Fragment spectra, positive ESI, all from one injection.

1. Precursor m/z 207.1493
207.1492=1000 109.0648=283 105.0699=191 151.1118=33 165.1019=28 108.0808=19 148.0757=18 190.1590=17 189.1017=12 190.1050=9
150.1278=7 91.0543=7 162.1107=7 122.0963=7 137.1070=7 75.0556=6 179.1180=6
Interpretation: Ion C12H19N2O+, likely [M+H]+ of C12H18N2O; structure open. Observed at 157 s.
Peak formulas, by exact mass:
- 105.0699 C8H9+
- 108.0808 C7H10N+ loss of C5H9NO
- 109.0648 C7H9O+ loss of C5H10N2
- 148.0757 C9H10NO+ loss of C3H9N
- 151.1118 C10H15O+ loss of C2H4N2
- 165.1019 C9H13N2O+ loss of C3H6
- 207.1492 C12H19N2O+ (precursor)

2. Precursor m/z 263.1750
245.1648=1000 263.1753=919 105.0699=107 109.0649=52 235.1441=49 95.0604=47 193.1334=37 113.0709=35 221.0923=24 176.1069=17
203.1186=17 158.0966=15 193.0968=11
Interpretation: Ion formula C15H23N2O2+; adduct and structure open. Observed at 164 s.
Peak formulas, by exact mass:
- 95.0604 C5H7N2+
- 105.0699 C8H9+
- 109.0649 C7H9O+
- 235.1441 C13H19N2O2+ loss of C2H4
- 245.1648 C15H21N2O+ loss of H2O
- 263.1753 C15H23N2O2+ (precursor)

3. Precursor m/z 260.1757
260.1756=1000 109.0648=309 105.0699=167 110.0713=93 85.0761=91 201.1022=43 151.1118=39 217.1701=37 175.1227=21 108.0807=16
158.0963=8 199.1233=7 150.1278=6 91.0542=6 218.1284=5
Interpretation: Level 4: C15H21N3O | [M+H]+. Observed at 170 s.
Peak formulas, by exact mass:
- 85.0761 C4H9N2+
- 105.0699 C8H9+
- 108.0807 C7H10N+
- 109.0648 C7H9O+
- 110.0713 C5H8N3+
- 151.1118 C10H15O+
- 175.1227 C11H15N2+ loss of C4H7NO
- 201.1022 C12H13N2O+ loss of C3H9N
- 217.1701 C14H21N2+ loss of HNCO
- 260.1756 C15H22N3O+ (precursor)

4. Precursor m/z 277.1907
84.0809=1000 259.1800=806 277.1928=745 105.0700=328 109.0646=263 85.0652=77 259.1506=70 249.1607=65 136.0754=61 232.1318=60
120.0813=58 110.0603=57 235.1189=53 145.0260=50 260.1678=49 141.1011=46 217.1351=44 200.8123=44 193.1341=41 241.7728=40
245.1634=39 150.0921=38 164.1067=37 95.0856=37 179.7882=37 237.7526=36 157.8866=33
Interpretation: Ion C16H25N2O2+, likely [M+H]+ of C16H24N2O2; structure open. Observed at 186 s.
Peak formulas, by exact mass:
- 84.0809 C5H10N+
- 85.0652 C5H9O+
- 105.0700 C8H9+
- 109.0646 C7H9O+
- 110.0603 C6H8NO+
- 120.0813 C8H10N+
- 136.0754 C8H10NO+
- 193.1341 C11H17N2O+ loss of C5H8O
- 249.1607 C14H21N2O2+ loss of C2H4
- 259.1800 C16H23N2O+ loss of H2O
- 277.1928 C16H25N2O2+ (precursor)

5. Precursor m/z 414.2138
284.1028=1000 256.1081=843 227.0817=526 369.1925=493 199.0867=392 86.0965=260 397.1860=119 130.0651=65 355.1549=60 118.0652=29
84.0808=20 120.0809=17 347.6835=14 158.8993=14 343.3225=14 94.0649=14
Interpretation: Ion formula C21H28N5O4+; adduct and structure open. Class: Carboxylic acids and derivatives. Observed at 189 s.
Peak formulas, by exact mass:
- 86.0965 C5H12N+
- 130.0651 C9H8N+
- 199.0867 C12H11N2O+
- 227.0817 C13H11N2O2+
- 256.1081 C14H14N3O2+
- 284.1028 C15H14N3O3+
- 369.1925 C20H25N4O3+ loss of CH3NO
- 397.1860 C21H25N4O4+ loss of NH3

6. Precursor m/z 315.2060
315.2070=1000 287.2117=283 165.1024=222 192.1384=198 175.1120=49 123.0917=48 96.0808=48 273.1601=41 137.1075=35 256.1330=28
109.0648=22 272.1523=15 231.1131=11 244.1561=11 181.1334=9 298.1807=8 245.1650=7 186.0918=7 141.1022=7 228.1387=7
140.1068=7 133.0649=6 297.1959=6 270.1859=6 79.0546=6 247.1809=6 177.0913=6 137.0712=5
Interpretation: Ion formula C19H27N2O2+; adduct and structure open. Observed at 192 s.
Peak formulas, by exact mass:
- 96.0808 C6H10N+
- 109.0648 C7H9O+
- 123.0917 C7H11N2+
- 137.1075 C8H13N2+
- 165.1024 C9H13N2O+
- 175.1120 C12H15O+
- 192.1384 C12H18NO+
- 256.1330 C16H18NO2+ loss of C3H9N
- 273.1601 C16H21N2O2+ loss of C3H6
- 287.2117 C18H27N2O+ loss of CO
- 315.2070 C19H27N2O2+ (precursor)

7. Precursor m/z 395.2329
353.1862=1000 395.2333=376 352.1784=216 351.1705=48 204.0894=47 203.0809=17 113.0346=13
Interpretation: Ion formula C24H31N2O3+; adduct and structure open. Observed at 225 s.
Peak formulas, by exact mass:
- 351.1705 C21H23N2O3+ loss of C3H8
- 352.1784 C21H24N2O3+•
- 353.1862 C21H25N2O3+ loss of C3H6
- 395.2333 C24H31N2O3+ (precursor)

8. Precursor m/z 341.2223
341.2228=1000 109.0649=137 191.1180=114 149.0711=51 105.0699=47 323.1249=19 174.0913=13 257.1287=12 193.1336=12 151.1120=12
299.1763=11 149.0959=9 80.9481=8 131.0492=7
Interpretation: Ion formula C21H29N2O2+; adduct and structure open. Observed at 230 s.
Peak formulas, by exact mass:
- 105.0699 C8H9+
- 109.0649 C7H9O+
- 131.0492 C9H7O+
- 149.0711 C8H9N2O+
- 149.0959 C10H13O+
- 151.1120 C10H15O+
- 174.0913 C11H12NO+
- 191.1180 C11H15N2O+
- 193.1336 C11H17N2O+
- 257.1287 C15H17N2O2+ loss of C6H12
- 299.1763 C18H23N2O2+ loss of C3H6
- 341.2228 C21H29N2O2+ (precursor)

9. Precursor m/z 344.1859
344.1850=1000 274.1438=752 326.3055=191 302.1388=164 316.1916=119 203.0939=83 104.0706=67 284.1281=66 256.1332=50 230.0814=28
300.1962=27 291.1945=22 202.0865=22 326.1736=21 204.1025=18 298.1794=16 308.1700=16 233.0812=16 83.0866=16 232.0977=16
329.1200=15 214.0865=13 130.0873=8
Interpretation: Ion formula C20H26NO4+; adduct and structure open. Observed at 245 s.
Peak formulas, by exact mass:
- 104.0706 C4H10NO2+
- 203.0939 C12H13NO2+•
- 256.1332 C16H18NO2+ loss of C4H8O2
- 274.1438 C16H20NO3+ loss of C4H6O
- 284.1281 C17H18NO3+ loss of C3H8O
- 302.1388 C17H20NO4+ loss of C3H6
- 316.1916 C19H26NO3+ loss of CO
- 344.1850 C20H26NO4+ (precursor)

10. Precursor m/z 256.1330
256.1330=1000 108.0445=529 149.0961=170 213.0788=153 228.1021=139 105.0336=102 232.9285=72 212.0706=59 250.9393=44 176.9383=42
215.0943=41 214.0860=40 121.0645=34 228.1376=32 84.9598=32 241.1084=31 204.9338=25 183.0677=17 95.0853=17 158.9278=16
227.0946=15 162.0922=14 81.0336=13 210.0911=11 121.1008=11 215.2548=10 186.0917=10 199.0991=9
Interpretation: Ion formula C16H18NO2+; adduct and structure open. Observed at 257 s.
Peak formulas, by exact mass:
- 105.0336 C7H5O+
- 108.0445 C6H6NO+
- 121.0645 C8H9O+
- 149.0961 C10H13O+
- 212.0706 C13H10NO2+ loss of C3H8
- 213.0788 C13H11NO2+•
- 214.0860 C13H12NO2+ loss of C3H6
- 228.1021 C14H14NO2+ loss of C2H4
- 228.1376 C15H18NO+ loss of CO
- 256.1330 C16H18NO2+ (precursor)

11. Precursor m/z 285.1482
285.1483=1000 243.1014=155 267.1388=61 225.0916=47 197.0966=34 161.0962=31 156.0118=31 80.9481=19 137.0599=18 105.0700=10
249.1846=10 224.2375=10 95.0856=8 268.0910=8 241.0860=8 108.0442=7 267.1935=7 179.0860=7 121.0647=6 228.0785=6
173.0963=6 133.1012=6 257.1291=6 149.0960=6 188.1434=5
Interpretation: Ion formula C18H21O3+; adduct and structure open. Observed at 260 s.
Peak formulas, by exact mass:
- 95.0856 C7H11+
- 105.0700 C8H9+
- 121.0647 C8H9O+
- 137.0599 C8H9O2+
- 161.0962 C11H13O+
- 173.0963 C12H13O+
- 179.0860 C14H11+
- 197.0966 C14H13O+ loss of C4H8O2
- 225.0916 C15H13O2+ loss of C3H8O
- 241.0860 C15H13O3+ loss of C3H8
- 243.1014 C15H15O3+ loss of C3H6
- 267.1388 C18H19O2+ loss of H2O
- 285.1483 C18H21O3+ (precursor)

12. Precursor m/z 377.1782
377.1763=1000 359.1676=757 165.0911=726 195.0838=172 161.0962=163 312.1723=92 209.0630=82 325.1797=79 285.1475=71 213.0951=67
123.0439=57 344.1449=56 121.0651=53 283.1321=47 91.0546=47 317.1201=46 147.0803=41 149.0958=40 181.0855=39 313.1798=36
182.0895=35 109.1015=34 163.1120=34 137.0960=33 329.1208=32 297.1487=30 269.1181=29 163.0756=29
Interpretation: Formula only (level 4): ion C21H29O4S+; adduct uncertain. Observed at 318 s.
Peak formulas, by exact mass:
- 91.0546 C7H7+
- 109.1015 C8H13+
- 121.0651 C8H9O+
- 123.0439 C7H7O2+
- 137.0960 C9H13O+
- 147.0803 C10H11O+
- 149.0958 C10H13O+
- 161.0962 C11H13O+
- 163.1120 C11H15O+
- 165.0911 C10H13O2+
- 181.0855 C10H13O3+
- 195.0838 C11H15OS+
- 209.0630 C11H13O2S+
- 213.0951 C11H17O2S+
- 283.1321 C18H19O3+ loss of C3H10OS
- 285.1475 C18H21O3+ loss of C3H8OS
- 312.1723 C20H24O3+•
- 313.1798 C20H25O3+ loss of CH4OS
- 317.1201 C18H21O3S+ loss of C3H8O
- 325.1797 C21H25O3+ loss of H4OS
- 329.1208 C19H21O3S+ loss of C2H8O
- 359.1676 C21H27O3S+ loss of H2O
- 377.1763 C21H29O4S+ (precursor)

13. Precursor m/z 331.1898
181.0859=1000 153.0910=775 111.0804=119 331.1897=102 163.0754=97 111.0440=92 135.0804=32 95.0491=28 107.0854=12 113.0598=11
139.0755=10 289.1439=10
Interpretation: Ion formula C20H27O4+; adduct and structure open. Observed at 319 s.
Peak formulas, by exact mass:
- 111.0440 C6H7O2+
- 111.0804 C7H11O+
- 153.0910 C9H13O2+
- 163.0754 C10H11O2+
- 181.0859 C10H13O3+
- 331.1897 C20H27O4+ (precursor)

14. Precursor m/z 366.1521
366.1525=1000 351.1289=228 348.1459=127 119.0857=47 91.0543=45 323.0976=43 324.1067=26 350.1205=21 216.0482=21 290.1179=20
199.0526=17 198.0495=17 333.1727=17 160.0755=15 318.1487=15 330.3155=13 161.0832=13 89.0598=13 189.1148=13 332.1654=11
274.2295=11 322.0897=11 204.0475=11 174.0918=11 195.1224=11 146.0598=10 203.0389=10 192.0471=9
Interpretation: Ion formula C22H24NO2S+; adduct and structure open. This ion alone may not settle the call. Observed at 325 s.
Peak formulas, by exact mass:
- 91.0543 C7H7+
- 119.0857 C9H11+
- 146.0598 C9H8NO+
- 160.0755 C10H10NO+
- 174.0918 C11H12NO+
- 192.0471 C10H10NOS+
- 204.0475 C11H10NOS+
- 216.0482 C12H10NOS+
- 290.1179 C19H16NO2+ loss of C3H8S
- 318.1487 C21H20NO2+ loss of CH4S
- 322.0897 C19H16NO2S+ loss of C3H8
- 323.0976 C19H17NO2S+•
- 324.1067 C19H18NO2S+ loss of C3H6
- 332.1654 C22H22NO2+ loss of H2S
- 350.1205 C21H20NO2S+ loss of CH4
- 351.1289 C21H21NO2S+•
- 366.1525 C22H24NO2S+ (precursor)

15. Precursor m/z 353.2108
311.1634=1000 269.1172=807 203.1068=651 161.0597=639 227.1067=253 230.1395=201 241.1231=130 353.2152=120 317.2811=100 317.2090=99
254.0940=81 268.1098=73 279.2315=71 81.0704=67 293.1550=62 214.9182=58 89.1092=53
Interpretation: Ion formula probably C23H29O3+. Observed at 329 s.
Peak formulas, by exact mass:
- 81.0704 C6H9+
- 161.0597 C10H9O2+
- 203.1068 C13H15O2+
- 227.1067 C15H15O2+
- 241.1231 C16H17O2+
- 269.1172 C17H17O3+ loss of C6H12
- 293.1550 C20H21O2+ loss of C3H8O
- 311.1634 C20H23O3+ loss of C3H6
- 353.2152 C23H29O3+ (precursor)

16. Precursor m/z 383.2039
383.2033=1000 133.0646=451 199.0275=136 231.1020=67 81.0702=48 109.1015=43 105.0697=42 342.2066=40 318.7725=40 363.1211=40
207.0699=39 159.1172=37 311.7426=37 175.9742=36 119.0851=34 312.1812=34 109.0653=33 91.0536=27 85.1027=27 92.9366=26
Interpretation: Tributyl citrate, CCCCOC(=O)CC(O)(CC(=O)OCCCC)C(=O)OCCCC or a close isomer (C18H32O7, [M+Na]+). Class: Carboxylic acids and derivatives. This ion alone may not settle the call. Observed at 331 s.
Peak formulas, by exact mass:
- 81.0702 C6H9+
- 91.0536 C7H7+
- 105.0697 C8H9+
- 109.0653 C7H9O+
- 109.1015 C8H13+
- 119.0851 C9H11+
- 133.0646 C9H9O+
- 159.1172 C12H15+
- 383.2033 C18H32NaO7+ (precursor)

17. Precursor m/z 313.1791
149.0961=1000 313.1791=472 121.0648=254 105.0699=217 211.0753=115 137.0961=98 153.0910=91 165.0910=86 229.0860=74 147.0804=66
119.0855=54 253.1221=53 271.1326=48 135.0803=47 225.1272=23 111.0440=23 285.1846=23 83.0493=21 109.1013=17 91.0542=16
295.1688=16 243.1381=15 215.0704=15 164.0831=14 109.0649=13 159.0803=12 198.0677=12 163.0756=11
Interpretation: Ion formula probably C20H25O3+. Observed at 349 s.
Peak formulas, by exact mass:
- 105.0699 C8H9+
- 119.0855 C9H11+
- 121.0648 C8H9O+
- 135.0803 C9H11O+
- 137.0961 C9H13O+
- 147.0804 C10H11O+
- 149.0961 C10H13O+
- 153.0910 C9H13O2+
- 165.0910 C10H13O2+
- 211.0753 C14H11O2+
- 229.0860 C14H13O3+ loss of C6H12
- 253.1221 C17H17O2+ loss of C3H8O
- 271.1326 C17H19O3+ loss of C3H6
- 313.1791 C20H25O3+ (precursor)

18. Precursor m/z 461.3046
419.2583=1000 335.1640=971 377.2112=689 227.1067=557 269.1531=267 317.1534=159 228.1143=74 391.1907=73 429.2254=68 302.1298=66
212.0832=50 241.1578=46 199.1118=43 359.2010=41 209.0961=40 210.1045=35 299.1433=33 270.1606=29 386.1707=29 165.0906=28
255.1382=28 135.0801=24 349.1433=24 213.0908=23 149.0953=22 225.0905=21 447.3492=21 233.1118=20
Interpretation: Ion C31H41O3+, likely [M+H]+ of C31H40O3; structure open. Observed at 352 s.
Peak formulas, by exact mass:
- 199.1118 C14H15O+
- 227.1067 C15H15O2+
- 241.1578 C17H21O+
- 269.1531 C18H21O2+
- 317.1534 C22H21O2+
- 335.1640 C22H23O3+
- 359.2010 C25H27O2+
- 377.2112 C25H29O3+ loss of C6H12
- 419.2583 C28H35O3+ loss of C3H6

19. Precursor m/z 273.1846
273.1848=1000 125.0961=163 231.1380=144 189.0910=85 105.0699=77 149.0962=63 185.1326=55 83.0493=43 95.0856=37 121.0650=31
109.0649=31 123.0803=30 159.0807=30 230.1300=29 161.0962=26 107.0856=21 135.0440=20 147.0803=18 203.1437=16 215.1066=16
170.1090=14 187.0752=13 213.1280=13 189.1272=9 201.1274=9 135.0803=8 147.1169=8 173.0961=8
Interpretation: Ion formula C18H25O2+; adduct and structure open. Observed at 375 s.
Peak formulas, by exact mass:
- 83.0493 C5H7O+
- 95.0856 C7H11+
- 105.0699 C8H9+
- 107.0856 C8H11+
- 109.0649 C7H9O+
- 121.0650 C8H9O+
- 123.0803 C8H11O+
- 125.0961 C8H13O+
- 135.0440 C8H7O2+
- 135.0803 C9H11O+
- 147.0803 C10H11O+
- 147.1169 C11H15+
- 149.0962 C10H13O+
- 159.0807 C11H11O+
- 161.0962 C11H13O+
- 173.0961 C12H13O+
- 185.1326 C14H17+ loss of C4H8O2
- 187.0752 C12H11O2+ loss of C6H14
- 189.0910 C12H13O2+ loss of C6H12
- 189.1272 C13H17O+ loss of C5H8O
- 201.1274 C14H17O+ loss of C4H8O
- 203.1437 C14H19O+ loss of C4H6O
- 213.1280 C15H17O+ loss of C3H8O
- 215.1066 C14H15O2+ loss of C4H10
- 230.1300 C15H18O2+•
- 231.1380 C15H19O2+ loss of C3H6
- 273.1848 C18H25O2+ (precursor)

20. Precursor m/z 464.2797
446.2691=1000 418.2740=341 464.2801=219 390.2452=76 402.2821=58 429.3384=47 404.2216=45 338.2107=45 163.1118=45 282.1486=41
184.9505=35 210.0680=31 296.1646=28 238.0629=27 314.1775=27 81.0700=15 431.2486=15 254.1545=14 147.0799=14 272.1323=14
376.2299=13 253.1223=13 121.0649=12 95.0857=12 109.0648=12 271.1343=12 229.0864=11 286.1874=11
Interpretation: Ion formula C29H38NO4+; adduct and structure open. Observed at 376 s.
Peak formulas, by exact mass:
- 163.1118 C11H15O+
- 282.1486 C18H20NO2+
- 338.2107 C22H28NO2+
- 404.2216 C26H30NO3+ loss of C3H8O
- 418.2740 C28H36NO2+ loss of CH2O2
- 446.2691 C29H36NO3+ loss of H2O
- 464.2801 C29H38NO4+ (precursor)

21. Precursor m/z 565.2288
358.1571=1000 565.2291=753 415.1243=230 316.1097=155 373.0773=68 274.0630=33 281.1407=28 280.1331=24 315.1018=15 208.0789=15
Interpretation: Formula only (level 4): C32H31F3N2O4, [M+H]+. Observed at 379 s.
Peak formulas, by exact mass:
- 373.0773 C22H11F2N2O2+
- 565.2291 C32H32F3N2O4+ (precursor)

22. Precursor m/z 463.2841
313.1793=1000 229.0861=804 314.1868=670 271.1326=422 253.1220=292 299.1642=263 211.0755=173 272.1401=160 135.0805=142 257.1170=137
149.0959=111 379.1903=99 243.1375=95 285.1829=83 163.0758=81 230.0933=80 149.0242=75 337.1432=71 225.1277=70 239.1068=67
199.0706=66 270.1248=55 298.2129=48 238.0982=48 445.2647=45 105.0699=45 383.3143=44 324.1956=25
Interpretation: Ion C30H39O4+, likely [M+H]+ of C30H38O4; structure open. Observed at 382 s.
Peak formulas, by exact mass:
- 105.0699 C8H9+
- 135.0805 C9H11O+
- 149.0242 C8H5O3+
- 149.0959 C10H13O+
- 163.0758 C10H11O2+
- 211.0755 C14H11O2+
- 225.1277 C16H17O+
- 229.0861 C14H13O3+
- 239.1068 C16H15O2+
- 243.1375 C16H19O2+
- 253.1220 C17H17O2+
- 257.1170 C16H17O3+
- 271.1326 C17H19O3+
- 272.1401 C17H20O3+•
- 299.1642 C19H23O3+
- 313.1793 C20H25O3+
- 314.1868 C20H26O3+•
- 337.1432 C21H21O4+
- 379.1903 C24H27O4+ loss of C6H12

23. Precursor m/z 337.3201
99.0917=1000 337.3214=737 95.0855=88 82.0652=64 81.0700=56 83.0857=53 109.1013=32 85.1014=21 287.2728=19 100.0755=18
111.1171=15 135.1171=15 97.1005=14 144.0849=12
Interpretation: Ion formula C21H41N2O+; adduct and structure open. Observed at 386 s.
Peak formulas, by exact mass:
- 81.0700 C6H9+
- 82.0652 C5H8N+
- 83.0857 C6H11+
- 95.0855 C7H11+
- 99.0917 C5H11N2+
- 337.3214 C21H41N2O+ (precursor)

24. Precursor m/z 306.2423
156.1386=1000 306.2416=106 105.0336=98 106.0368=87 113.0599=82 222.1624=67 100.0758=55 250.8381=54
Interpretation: Ion formula C19H32NO2+; adduct and structure open. Observed at 393 s.
Peak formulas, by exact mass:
- 100.0758 C5H10NO+
- 105.0336 C7H5O+
- 113.0599 C6H9O2+
- 156.1386 C9H18NO+
- 306.2416 C19H32NO2+ (precursor)

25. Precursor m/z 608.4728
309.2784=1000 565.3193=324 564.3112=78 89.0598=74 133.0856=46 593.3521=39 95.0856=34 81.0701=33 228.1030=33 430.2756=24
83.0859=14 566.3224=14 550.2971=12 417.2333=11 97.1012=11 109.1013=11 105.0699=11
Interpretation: Ion C32H66NO9+, likely [M+NH4]+ of C32H62O9; structure open. Class: Fatty Acyls. Observed at 405 s.
Structure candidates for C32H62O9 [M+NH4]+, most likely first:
- CCCCCCCCC=CCCCCCCCC(=O)OCCOCCOCCOCCOCCOCCOCCO (in silico): 21%
- something else: 79%
Peak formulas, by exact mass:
- 309.2784 C20H37O2+

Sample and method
Species: Homo sapiens
Acquired on: Q Exactive
Material: tooth powder
Method: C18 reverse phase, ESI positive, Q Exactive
Extract: methanol-water (1:1)
Clinical group: no disease reported
Project: phase2 1000 teeth
